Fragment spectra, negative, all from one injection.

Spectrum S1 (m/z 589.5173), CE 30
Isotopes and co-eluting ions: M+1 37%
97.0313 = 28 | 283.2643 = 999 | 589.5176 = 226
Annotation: Composition C36H70NaO4-; not identified further. Another ion of the same compound would help confirm this. Observed at 742 s.
Peak formulas, by exact mass: 589.5176 = precursor; 283.2643 = C18H35O2-

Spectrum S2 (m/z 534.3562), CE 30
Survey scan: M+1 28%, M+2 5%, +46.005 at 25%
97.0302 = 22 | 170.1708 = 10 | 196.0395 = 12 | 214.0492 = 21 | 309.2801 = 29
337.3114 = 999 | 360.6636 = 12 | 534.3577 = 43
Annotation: Fragments are those of a lysophosphatidylethanolamine. Mass fits LPE 22:1, C27H54NO7P, as [M-H]-. The chain is known only by its carbons and double bonds. Observed at 673 s.
Peak formulas, by exact mass: 534.3577 = precursor; 337.3114 = C22H41O2-

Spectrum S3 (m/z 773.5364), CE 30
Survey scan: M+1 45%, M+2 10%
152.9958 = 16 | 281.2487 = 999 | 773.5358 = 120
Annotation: C42H78O10P-; most likely C42H79O10P as [M-H]-. No structure assigned. Observed at 749 s.
Peak formulas, by exact mass: 773.5358 = precursor; 281.2487 = C18H33O2-

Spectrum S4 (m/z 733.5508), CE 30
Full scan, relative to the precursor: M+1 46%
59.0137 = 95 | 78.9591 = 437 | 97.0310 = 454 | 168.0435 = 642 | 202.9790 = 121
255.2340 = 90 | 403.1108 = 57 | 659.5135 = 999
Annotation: Lipid SM 32:1;O2 (C37H75N2O6P, [M+CH3COO]-); chains and positions are not fixed. Observed at 761 s.
Peak formulas, by exact mass: 659.5135 = C36H72N2O6P- loss of C3H6O2; 255.2340 = C16H31O2-; 168.0435 = C4H11NO4P-; 78.9591 = O3P-; 59.0137 = C2H3O2-

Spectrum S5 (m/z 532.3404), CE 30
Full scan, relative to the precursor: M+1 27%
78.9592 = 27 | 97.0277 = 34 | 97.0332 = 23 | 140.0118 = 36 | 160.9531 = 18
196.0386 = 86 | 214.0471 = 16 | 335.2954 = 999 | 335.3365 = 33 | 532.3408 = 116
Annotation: Level 3: LPE 22:2 | C27H52NO7P | [M-H]-. Observed at 661 s.
Peak formulas, by exact mass: 532.3408 = precursor; 335.2954 = C22H39O2-; 196.0386 = C5H11NO5P-

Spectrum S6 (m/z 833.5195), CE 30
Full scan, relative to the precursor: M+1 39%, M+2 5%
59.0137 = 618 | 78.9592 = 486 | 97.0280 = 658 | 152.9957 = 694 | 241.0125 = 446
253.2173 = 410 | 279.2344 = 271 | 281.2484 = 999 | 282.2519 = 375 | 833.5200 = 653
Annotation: Lipid: PI 34:2 (C43H79O13P, [M-H]-). Observed at 760 s.
Peak formulas, by exact mass: 833.5200 = precursor; 281.2484 = C18H33O2-; 279.2344 = C18H31O2-; 253.2173 = C16H29O2-; 241.0125 = C6H10O8P-; 152.9957 = C3H6O5P-; 78.9592 = O3P-; 59.0137 = C2H3O2-

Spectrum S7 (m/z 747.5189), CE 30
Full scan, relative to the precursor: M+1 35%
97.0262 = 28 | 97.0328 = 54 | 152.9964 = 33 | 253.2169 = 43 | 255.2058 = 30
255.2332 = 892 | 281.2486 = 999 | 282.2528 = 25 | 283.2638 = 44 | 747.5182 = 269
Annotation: Level 3: PG 16:0_18:1 | C40H77O10P | [M-H]-. Observed at 744 s.
Peak formulas, by exact mass: 747.5182 = precursor; 283.2638 = C18H35O2-; 281.2486 = C18H33O2-; 255.2332 = C16H31O2-; 253.2169 = C16H29O2-

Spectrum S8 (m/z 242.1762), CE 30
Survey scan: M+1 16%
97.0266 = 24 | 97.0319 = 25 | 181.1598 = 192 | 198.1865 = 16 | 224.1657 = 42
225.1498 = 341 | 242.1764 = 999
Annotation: C13H24NO3-; most likely C13H25NO3 as [M-H]-. No structure assigned. Observed at 669 s.
Candidates for C13H25NO3 [M-H]-, with the chance of each: 13-amino-13-oxotridecanoic acid, NC(=O)CCCCCCCCCCCC(=O)O (in silico) (17%); other (83%)
Peak formulas, by exact mass: 242.1764 = precursor; 225.1498 = C13H21O3- loss of NH3; 224.1657 = C13H22NO2- loss of H2O; 198.1865 = C12H24NO- loss of CO2; 181.1598 = C12H21O- loss of CH3NO2

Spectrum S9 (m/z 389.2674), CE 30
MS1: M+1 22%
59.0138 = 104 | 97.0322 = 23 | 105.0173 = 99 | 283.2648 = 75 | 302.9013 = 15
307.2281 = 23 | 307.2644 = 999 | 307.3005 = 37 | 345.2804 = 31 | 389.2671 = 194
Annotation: No annotation. Observed at 724 s.

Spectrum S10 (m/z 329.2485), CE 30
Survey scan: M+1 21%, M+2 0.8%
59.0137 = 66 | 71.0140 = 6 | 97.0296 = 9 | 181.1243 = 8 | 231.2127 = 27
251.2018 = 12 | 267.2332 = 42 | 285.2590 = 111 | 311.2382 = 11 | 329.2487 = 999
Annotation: Composition C22H33O2-; not identified further. Likely class: Fatty Acyls. Observed at 672 s.
Peak formulas, by exact mass: 329.2487 = precursor; 311.2382 = C22H31O- loss of H2O; 285.2590 = C21H33- loss of CO2; 251.2018 = C16H27O2- loss of C6H6; 231.2127 = C17H27- loss of C5H6O2; 181.1243 = C11H17O2-; 97.0296 = C5H5O2-; 71.0140 = C3H3O2-; 59.0137 = C2H3O2-

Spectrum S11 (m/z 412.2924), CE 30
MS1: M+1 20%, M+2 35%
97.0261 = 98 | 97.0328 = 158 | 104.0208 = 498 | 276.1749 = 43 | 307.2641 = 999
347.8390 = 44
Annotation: Not annotated. Observed at 717 s.

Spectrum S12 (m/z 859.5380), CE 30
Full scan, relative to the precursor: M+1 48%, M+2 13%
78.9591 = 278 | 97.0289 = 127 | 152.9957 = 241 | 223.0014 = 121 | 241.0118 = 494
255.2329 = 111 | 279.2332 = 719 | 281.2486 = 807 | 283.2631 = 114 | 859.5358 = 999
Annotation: Lipid: PI 18:1_18:2 (C45H81O13P, [M-H]-). Observed at 753 s.
Peak formulas, by exact mass: 859.5358 = precursor; 283.2631 = C18H35O2-; 281.2486 = C18H33O2-; 279.2332 = C18H31O2-; 255.2329 = C16H31O2-; 241.0118 = C6H10O8P-; 223.0014 = C6H8O7P-; 152.9957 = C3H6O5P-; 97.0289 = C5H5O2-; 78.9591 = O3P-

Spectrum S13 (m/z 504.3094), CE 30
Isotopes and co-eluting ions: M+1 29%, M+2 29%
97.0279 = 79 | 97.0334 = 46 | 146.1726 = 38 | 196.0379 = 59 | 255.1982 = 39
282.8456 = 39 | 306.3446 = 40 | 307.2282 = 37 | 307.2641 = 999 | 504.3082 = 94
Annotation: LPE 20:2, C25H48NO7P, [M-H]-; lysophosphatidylethanolamine by its class-specific fragments. Double-bond position and branching are not determined. Observed at 637 s.
Peak formulas, by exact mass: 504.3082 = precursor; 307.2641 = C20H35O2-; 196.0379 = C5H11NO5P-

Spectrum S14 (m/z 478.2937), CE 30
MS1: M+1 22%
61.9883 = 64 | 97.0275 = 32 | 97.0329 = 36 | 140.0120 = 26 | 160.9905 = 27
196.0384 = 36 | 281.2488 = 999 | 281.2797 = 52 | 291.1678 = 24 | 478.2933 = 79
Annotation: lysophosphatidylethanolamine; LPE 18:1; C23H46NO7P; [M-H]-. Observed at 647 s.
Peak formulas, by exact mass: 478.2933 = precursor; 281.2488 = C18H33O2-

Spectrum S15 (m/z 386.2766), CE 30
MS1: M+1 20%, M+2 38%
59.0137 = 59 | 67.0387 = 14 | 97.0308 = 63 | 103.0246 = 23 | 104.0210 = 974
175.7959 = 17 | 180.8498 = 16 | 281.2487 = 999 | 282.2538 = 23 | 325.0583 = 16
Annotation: No confident match or formula. Observed at 706 s.

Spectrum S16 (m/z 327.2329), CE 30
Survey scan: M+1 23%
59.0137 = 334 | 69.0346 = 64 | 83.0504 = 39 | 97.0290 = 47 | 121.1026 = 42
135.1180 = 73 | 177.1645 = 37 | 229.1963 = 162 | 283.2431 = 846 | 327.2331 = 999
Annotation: FA 22:6, C22H32O2, [M-H]- (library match). Observed at 655 s.
Peak formulas, by exact mass: 327.2331 = precursor; 283.2431 = C21H31- loss of CO2; 229.1963 = C17H25- loss of C5H6O2; 177.1645 = C13H21-; 135.1180 = C10H15-; 121.1026 = C9H13-; 83.0504 = C5H7O-; 69.0346 = C4H5O-; 59.0137 = C2H3O2-

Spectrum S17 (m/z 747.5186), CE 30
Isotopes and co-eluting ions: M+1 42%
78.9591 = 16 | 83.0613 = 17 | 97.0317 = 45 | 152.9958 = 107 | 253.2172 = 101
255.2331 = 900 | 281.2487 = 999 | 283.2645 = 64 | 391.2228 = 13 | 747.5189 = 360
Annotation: Level 3: PG 16:0_18:1 | C40H77O10P | [M-H]-. Observed at 755 s.
Peak formulas, by exact mass: 747.5189 = precursor; 283.2645 = C18H35O2-; 281.2487 = C18H33O2-; 255.2331 = C16H31O2-; 253.2172 = C16H29O2-; 152.9958 = C3H6O5P-

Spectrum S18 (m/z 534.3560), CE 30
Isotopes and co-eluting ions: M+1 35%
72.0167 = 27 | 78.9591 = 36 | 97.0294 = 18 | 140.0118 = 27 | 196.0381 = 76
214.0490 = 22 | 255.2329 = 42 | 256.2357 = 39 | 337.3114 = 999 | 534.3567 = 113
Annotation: LPE 22:1, C27H54NO7P, [M-H]-; lysophosphatidylethanolamine by its class-specific fragments. Observed at 694 s.
Peak formulas, by exact mass: 534.3567 = precursor; 337.3114 = C22H41O2-; 255.2329 = C16H31O2-; 196.0381 = C5H11NO5P-

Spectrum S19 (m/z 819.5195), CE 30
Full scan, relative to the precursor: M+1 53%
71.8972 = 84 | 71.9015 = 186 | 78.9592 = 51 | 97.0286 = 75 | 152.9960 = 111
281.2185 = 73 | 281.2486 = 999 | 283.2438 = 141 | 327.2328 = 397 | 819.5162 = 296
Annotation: phosphatidylglycerol (or its isomer BMP); PG 18:1_22:6; C46H77O10P; [M-H]-. Observed at 745 s.
Peak formulas, by exact mass: 819.5162 = precursor; 283.2438 = C21H31-; 281.2486 = C18H33O2-; 152.9960 = C3H6O5P-; 97.0286 = C5H5O2-; 78.9592 = O3P-

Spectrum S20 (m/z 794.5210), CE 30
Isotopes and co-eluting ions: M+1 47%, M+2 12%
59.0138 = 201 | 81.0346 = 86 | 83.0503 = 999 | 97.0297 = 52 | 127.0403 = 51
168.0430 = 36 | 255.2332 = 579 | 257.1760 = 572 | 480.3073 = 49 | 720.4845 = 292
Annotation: Not annotated. Observed at 707 s.

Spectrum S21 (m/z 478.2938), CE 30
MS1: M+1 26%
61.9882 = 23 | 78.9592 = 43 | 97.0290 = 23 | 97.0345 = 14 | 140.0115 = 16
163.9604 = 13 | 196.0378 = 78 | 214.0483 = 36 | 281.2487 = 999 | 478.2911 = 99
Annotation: Fragments are those of a lysophosphatidylethanolamine. Mass fits LPE 18:1, C23H46NO7P, as [M-H]-. Observed at 636 s.
Peak formulas, by exact mass: 478.2911 = precursor; 281.2487 = C18H33O2-; 196.0378 = C5H11NO5P-; 78.9592 = O3P-

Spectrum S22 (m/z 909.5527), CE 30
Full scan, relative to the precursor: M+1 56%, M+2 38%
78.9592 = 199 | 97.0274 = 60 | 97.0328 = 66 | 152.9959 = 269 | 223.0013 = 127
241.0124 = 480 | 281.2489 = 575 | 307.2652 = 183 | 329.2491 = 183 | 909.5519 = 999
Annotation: phosphatidylinositol; PI 18:1_22:5; C49H83O13P; [M-H]-. Observed at 760 s.
Peak formulas, by exact mass: 909.5519 = precursor; 329.2491 = C22H33O2-; 307.2652 = C20H35O2-; 281.2489 = C18H33O2-; 241.0124 = C6H10O8P-; 223.0013 = C6H8O7P-; 152.9959 = C3H6O5P-; 78.9592 = O3P-

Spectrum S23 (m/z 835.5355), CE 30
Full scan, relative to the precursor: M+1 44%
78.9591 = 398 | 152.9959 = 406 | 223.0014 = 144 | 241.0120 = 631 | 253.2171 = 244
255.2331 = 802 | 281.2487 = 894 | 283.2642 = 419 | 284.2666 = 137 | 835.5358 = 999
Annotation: Level 3: PI 16:0_18:1 | C43H81O13P | [M-H]-. Chain lengths come from the fragments; sn-positions and double-bond positions are open. Observed at 771 s.
Peak formulas, by exact mass: 835.5358 = precursor; 283.2642 = C18H35O2-; 281.2487 = C18H33O2-; 255.2331 = C16H31O2-; 253.2171 = C16H29O2-; 241.0120 = C6H10O8P-; 223.0014 = C6H8O7P-; 152.9959 = C3H6O5P-; 78.9591 = O3P-

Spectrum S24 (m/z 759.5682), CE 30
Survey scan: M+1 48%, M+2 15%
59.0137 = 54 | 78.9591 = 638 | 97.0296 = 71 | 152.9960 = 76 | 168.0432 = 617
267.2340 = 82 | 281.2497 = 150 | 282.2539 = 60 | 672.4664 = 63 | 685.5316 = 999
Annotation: C41H80N2O8P-; most likely C39H77N2O6P as [M+CH3COO]-. No structure assigned. Observed at 758 s.
Peak formulas, by exact mass: 685.5316 = C38H74N2O6P- loss of C3H6O2; 281.2497 = C18H33O2-; 267.2340 = C17H31O2-; 168.0432 = C4H11NO4P-; 152.9960 = C3H6O5P-; 97.0296 = C5H5O2-; 78.9591 = O3P-; 59.0137 = C2H3O2-

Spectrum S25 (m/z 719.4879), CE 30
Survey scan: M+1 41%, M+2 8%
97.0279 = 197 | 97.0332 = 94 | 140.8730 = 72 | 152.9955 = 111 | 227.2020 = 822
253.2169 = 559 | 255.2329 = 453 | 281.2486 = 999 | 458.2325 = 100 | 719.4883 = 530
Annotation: Fragments are those of a phosphatidylglycerol (or its isomer BMP). Mass fits PG 32:1, C38H73O10P, as [M-H]-. Observed at 728 s.
Peak formulas, by exact mass: 719.4883 = precursor; 281.2486 = C18H33O2-; 255.2329 = C16H31O2-; 253.2169 = C16H29O2-; 227.2020 = C14H27O2-; 152.9955 = C3H6O5P-

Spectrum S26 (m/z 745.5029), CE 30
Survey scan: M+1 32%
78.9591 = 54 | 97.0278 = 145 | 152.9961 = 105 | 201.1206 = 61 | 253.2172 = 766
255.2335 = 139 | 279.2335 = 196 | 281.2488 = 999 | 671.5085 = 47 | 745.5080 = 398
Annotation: PG 16:1_18:1, C40H75O10P, [M-H]-; phosphatidylglycerol (or its isomer BMP) by its class-specific fragments. Double-bond positions are not determined. Observed at 755 s.
Peak formulas, by exact mass: 745.5080 = precursor; 281.2488 = C18H33O2-; 279.2335 = C18H31O2-; 255.2335 = C16H31O2-; 253.2172 = C16H29O2-; 152.9961 = C3H6O5P-; 78.9591 = O3P-

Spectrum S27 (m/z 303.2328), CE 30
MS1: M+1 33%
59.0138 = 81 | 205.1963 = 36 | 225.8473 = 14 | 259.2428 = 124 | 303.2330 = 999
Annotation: C20H31O2-; most likely C20H32O2 as [M-H]-. No structure assigned. Likely class: Fatty Acyls. Observed at 688 s.
Peak formulas, by exact mass: 303.2330 = precursor; 259.2428 = C19H31- loss of CO2; 205.1963 = C15H25- loss of C5H6O2; 59.0138 = C2H3O2-

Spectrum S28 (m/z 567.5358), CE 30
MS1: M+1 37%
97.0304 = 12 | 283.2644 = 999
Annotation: Composition C36H71O4-; not identified further. Observed at 730 s.
Peak formulas, by exact mass: 283.2644 = C18H35O2-

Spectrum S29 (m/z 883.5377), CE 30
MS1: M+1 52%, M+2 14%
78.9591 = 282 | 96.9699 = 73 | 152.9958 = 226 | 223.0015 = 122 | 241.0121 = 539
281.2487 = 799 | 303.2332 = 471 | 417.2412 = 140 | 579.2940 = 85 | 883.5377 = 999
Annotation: Level 3: PI 18:1_20:4 | C47H81O13P | [M-H]-. Observed at 747 s.
Peak formulas, by exact mass: 883.5377 = precursor; 579.2940 = C27H48O11P-; 303.2332 = C20H31O2-; 281.2487 = C18H33O2-; 241.0121 = C6H10O8P-; 223.0015 = C6H8O7P-; 152.9958 = C3H6O5P-; 96.9699 = H2O4P-; 78.9591 = O3P-

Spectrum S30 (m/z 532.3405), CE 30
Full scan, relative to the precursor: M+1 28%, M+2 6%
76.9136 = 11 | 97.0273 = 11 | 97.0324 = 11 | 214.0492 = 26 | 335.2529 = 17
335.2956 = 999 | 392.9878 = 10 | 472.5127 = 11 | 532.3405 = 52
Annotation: lysophosphatidylethanolamine; LPE 22:2; C27H52NO7P; [M-H]-. Observed at 639 s.
Peak formulas, by exact mass: 532.3405 = precursor; 335.2956 = C22H39O2-

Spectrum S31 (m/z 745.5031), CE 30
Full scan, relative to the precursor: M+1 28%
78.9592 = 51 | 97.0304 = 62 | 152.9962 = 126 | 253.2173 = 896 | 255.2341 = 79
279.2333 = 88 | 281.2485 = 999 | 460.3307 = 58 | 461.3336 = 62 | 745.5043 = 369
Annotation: Level 3: PG 16:1_18:1 | C40H75O10P | [M-H]-. Observed at 744 s.
Peak formulas, by exact mass: 745.5043 = precursor; 281.2485 = C18H33O2-; 279.2333 = C18H31O2-; 255.2341 = C16H31O2-; 253.2173 = C16H29O2-; 152.9962 = C3H6O5P-; 97.0304 = C5H5O2-; 78.9592 = O3P-

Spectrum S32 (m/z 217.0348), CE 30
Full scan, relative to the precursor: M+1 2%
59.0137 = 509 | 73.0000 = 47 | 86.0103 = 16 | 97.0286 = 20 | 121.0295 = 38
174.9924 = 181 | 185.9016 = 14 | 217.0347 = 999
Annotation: No confident match or formula. Observed at 641 s.

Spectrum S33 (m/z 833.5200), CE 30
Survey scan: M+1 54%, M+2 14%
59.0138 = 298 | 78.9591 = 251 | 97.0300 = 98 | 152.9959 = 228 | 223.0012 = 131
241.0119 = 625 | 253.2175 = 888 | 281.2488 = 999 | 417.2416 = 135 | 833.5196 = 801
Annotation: Level 3: PI 16:1_18:1 | C43H79O13P | [M-H]-. Observed at 738 s.
Peak formulas, by exact mass: 833.5196 = precursor; 281.2488 = C18H33O2-; 253.2175 = C16H29O2-; 241.0119 = C6H10O8P-; 223.0012 = C6H8O7P-; 152.9959 = C3H6O5P-; 97.0300 = C5H5O2-; 78.9591 = O3P-; 59.0138 = C2H3O2-

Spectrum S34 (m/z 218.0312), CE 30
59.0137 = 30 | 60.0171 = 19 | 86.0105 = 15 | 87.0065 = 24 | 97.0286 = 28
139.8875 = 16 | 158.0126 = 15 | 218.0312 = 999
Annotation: Unassigned. Observed at 714 s.

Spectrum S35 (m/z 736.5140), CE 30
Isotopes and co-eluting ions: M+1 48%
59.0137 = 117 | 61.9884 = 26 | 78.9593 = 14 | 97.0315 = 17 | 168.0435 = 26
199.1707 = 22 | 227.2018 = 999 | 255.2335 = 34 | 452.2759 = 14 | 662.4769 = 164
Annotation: [M+CH3COO]- of PC 14:0_14:0, C36H72NO8P (rule-based lipid annotation). Observed at 752 s.
Peak formulas, by exact mass: 662.4769 = C35H69NO8P- loss of C3H6O2; 227.2018 = C14H27O2-; 59.0137 = C2H3O2-

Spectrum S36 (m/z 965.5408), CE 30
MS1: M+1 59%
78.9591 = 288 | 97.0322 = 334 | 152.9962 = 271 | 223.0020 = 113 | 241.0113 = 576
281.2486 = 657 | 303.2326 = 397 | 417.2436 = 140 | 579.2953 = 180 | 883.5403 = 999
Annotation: Unassigned. Observed at 761 s.

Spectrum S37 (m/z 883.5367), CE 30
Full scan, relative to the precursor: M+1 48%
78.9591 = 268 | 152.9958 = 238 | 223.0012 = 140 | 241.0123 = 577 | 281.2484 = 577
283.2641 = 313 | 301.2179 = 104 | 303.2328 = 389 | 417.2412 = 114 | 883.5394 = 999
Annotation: Level 3: PI 18:1_20:4 | C47H81O13P | [M-H]-. Observed at 769 s.
Peak formulas, by exact mass: 883.5394 = precursor; 303.2328 = C20H31O2-; 301.2179 = C20H29O2-; 283.2641 = C18H35O2-; 281.2484 = C18H33O2-; 241.0123 = C6H10O8P-; 223.0012 = C6H8O7P-; 152.9958 = C3H6O5P-; 78.9591 = O3P-

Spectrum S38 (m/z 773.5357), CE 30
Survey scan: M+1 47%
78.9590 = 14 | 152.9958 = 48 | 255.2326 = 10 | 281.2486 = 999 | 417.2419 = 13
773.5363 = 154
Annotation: [M-H]- of PG 18:1_18:1, C42H79O10P (rule-based lipid annotation). Observed at 770 s.
Peak formulas, by exact mass: 773.5363 = precursor; 281.2486 = C18H33O2-; 152.9958 = C3H6O5P-

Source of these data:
Source: Mus musculus
Mass spectrometer: Thermo Q Exactive Plus Orbitrap
Study design: Mouse N2A cells lacking Piezo1 were transfected with an empty tdTomato vector (mock), TMEM120A or TMEM120B. Lipid profiles were compared to test whether TMEM120A changes cellular lipid content, which could explain its inhibition of PIEZO2 channels.
Run details: material: Neuro2A cells; time: 48 hours after transfection; strain: N2A Piezo1 knockout cell line; method: negative ionization, reversed phase lipidomics; chromatography: Reversed phase; Agilent InfinityLab Poroshell 120 EC-C18 (100 x 3mm,2.7um)
Project: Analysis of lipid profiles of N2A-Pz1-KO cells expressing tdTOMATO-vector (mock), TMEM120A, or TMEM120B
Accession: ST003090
